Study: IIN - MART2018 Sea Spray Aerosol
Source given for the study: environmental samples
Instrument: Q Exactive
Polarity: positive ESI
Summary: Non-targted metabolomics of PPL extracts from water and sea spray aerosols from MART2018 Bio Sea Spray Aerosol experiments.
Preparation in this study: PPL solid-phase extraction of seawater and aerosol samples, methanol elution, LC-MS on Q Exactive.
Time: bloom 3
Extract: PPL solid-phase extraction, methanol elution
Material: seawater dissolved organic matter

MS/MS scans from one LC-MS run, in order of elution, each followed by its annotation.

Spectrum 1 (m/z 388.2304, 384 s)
267.157 100 C15H23O4+
133.085 16 C6H13O3+
89.059 14 C4H9O2+
127.074 14 C7H11O2+
161.095 13 C11H13O+
135.079 10 C9H11O+
353.193 7 C19H29O6+
121.064 6 C8H9O+
265.142 5
223.131 4 C13H19O3+
311.183 4 C17H27O5+
371.204 3
205.121 3
203.105 2
ID: C19H34NO7+; most likely C19H30O7 as [M+NH4]+. No structure assigned. Confidence 0.88.

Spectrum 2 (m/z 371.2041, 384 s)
267.157 100 C15H23O4+
133.085 26 C6H13O3+
89.059 25 C4H9O2+
161.095 24 C11H13O+
135.079 21 C9H11O+
127.074 20 C7H11O2+
121.064 12 C8H9O+
223.131 7 C13H19O3+
311.183 6 C17H27O5+
265.141 5 C15H21O4+
205.121 5 C13H17O2+
203.105 3
83.049 3
147.043 3
165.090 3
147.079 3
133.064 2
ID: Tentative composition C19H31O7+. Confidence 0.84.

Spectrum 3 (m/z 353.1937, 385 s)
267.157 100 C15H23O4+
161.095 64 C11H13O+
133.085 47 C6H13O3+
135.079 43 C9H11O+
89.059 37 C4H9O2+
353.193 35 precursor
235.131 30 C14H19O3+
127.075 23 C7H11O2+
335.183 23 C19H27O5+
151.074 21 C9H11O2+
203.105 19 C13H15O2+
247.131 19 C15H19O3+
335.147 18
205.121 17 C13H17O2+
317.173 16 C19H25O4+
109.064 16 C7H9O+
187.110 16 C13H15O+
107.085 16 C8H11+
119.085 15 C9H11+
133.100 15 C10H13+
105.069 14 C8H9+
121.064 14 C8H9O+
289.142 14 C17H21O4+
177.090 13 C11H13O2+
265.142 13 C15H21O4+
145.100 13 C11H13+
229.121 13
175.110 12 C12H15O+
83.049 12 C5H7O+
147.043 12 C9H7O2+
165.090 12 C10H13O2+
189.126 12 C13H17O+
123.080 12 C8H11O+
93.069 12 C7H9+
207.136 12 C13H19O2+
147.079 12 C10H11O+
ID: Composition C19H29O6+; not identified further. Confidence 0.98.

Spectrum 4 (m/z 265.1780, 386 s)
265.178 100 precursor
163.111 32 C11H15O+
247.168 28 C16H23O2+
219.173 27 C15H23O+
247.131 25
145.100 22 C11H13+
159.116 20 C12H15+
107.085 19 C8H11+
149.095 18 C10H13O+
191.069 17
187.111 17 C13H15O+
205.121 16 C13H17O2+
135.079 15 C9H11O+
191.105 14 C12H15O2+
121.100 14 C9H13+
219.138 12
119.085 12 C9H11+
131.085 12 C10H11+
201.126 11 C14H17O+
93.069 11 C7H9+
135.116 10 C10H15+
229.121 10
95.085 10 C7H11+
133.100 9 C10H13+
177.126 9 C12H17O+
121.064 9 C8H9O+
163.074 9 C10H11O2+
201.163 9 C15H21+
105.069 9 C8H9+
173.131 9 C13H17+
161.095 9 C11H13O+
229.157 9 C16H21O+
81.069 9 C6H9+
173.095 8
159.080 8
147.116 8 C11H15+
ID: Composition C16H25O3+; not identified further. Confidence 0.99.

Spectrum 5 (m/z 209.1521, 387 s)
109.100 100 C8H13+
191.105 23
163.111 22 C11H15O+
149.095 18 C10H13O+
107.085 14 C8H11+
191.141 14 C13H19O+
121.100 14 C9H13+
135.116 14 C10H15+
149.131 11 C11H17+
135.079 11 C9H11O+
209.151 11 precursor
177.090 9
145.100 9 C11H13+
93.069 8 C7H9+
153.090 7 C9H13O2+
131.085 7 C10H11+
173.131 6 C13H17+
127.111 6 C8H15O+
109.064 6 C7H9O+
149.059 6
81.069 6 C6H9+
151.111 5 C10H15O+
121.064 5 C8H9O+
133.100 5 C10H13+
105.069 5 C8H9+
95.085 4 C7H11+
83.049 4 C5H7O+
163.074 4
79.054 4
191.070 4
123.080 3
91.054 3
119.085 3
95.048 3
84.959 3
111.080 3
ID: Composition C13H21O2+; not identified further. Confidence 1.00.

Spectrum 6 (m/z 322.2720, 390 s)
322.272 100 precursor
254.210 96 C15H28NO2+
101.059 78 C5H9O2+
118.085 65 C5H12NO2+
184.132 58 C10H18NO2+
186.148 46 C10H20NO2+
130.085 44 C6H12NO2+
252.194 44 C15H26NO2+
198.148 20 C11H20NO2+
116.070 14 C5H10NO2+
166.158 9 C11H20N+
98.059 8 C5H8NO+
84.080 7 C5H10N+
152.106 5 C9H14NO+
84.044 4 C4H6NO+
100.075 2
304.158 2
ID: C20H36NO2+; most likely C20H35NO2 as [M+H]+. No structure assigned. Confidence 0.89.

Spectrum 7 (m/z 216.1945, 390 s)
163.147 100 C12H19+
181.157 53 C12H21O+
83.085 47 C6H11+
97.101 41 C7H13+
107.085 30 C8H11+
81.070 29 C6H9+
121.100 28 C9H13+
125.095 25
198.184 24 C12H24NO+
95.085 22 C7H11+
100.111 18 C6H14N+
111.080 18 C7H11O+
97.064 18 C6H9O+
142.122 17 C8H16NO+
93.069 15 C7H9+
216.194 12 precursor
109.100 11 C8H13+
184.132 10
135.116 9 C10H15+
123.116 8 C9H15+
100.075 7 C5H10NO+
114.091 7 C6H12NO+
139.111 6 C9H15O+
85.064 5 C5H9O+
115.075 5 C6H11O2+
199.168 5 C12H23O2+
111.116 4 C8H15+
86.060 4 C4H8NO+
79.054 4
128.106 4
85.101 4
83.049 3
139.147 3
129.090 3
99.080 3
166.093 3
ID: Composition C12H26NO2+; not identified further. Confidence 1.00.

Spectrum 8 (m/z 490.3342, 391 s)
123.116 100 C9H15+
89.059 95 C4H9O2+
133.085 72 C6H13O3+
141.126 49 C9H17O+
305.210 40
147.080 34 C10H11O+
83.085 23 C6H11+
437.287 20 C25H41O6+
173.095 18 C12H13O+
455.299 17
121.064 16 C8H9O+
81.069 14 C6H9+
187.110 14 C13H15O+
191.105 13 C12H15O2+
177.111 12 C8H17O4+
87.044 11 C4H7O2+
149.095 11 C10H13O+
243.173 11 C17H23O+
305.173 11
133.064 10 C9H9O+
159.079 10 C11H11O+
349.201 10
287.199 9
349.231 9
201.126 9 C14H17O+
161.095 8 C11H13O+
490.330 8 precursor
175.111 7 C12H15O+
119.085 7 C9H11+
135.080 7 C9H11O+
165.090 6 C10H13O2+
95.085 6 C7H11+
93.069 6 C7H9+
341.196 6
85.064 6 C5H9O+
235.132 6 C14H19O3+
ID: C25H48NO8+; most likely C25H44O8 as [M+NH4]+. No structure assigned. Confidence 0.97.
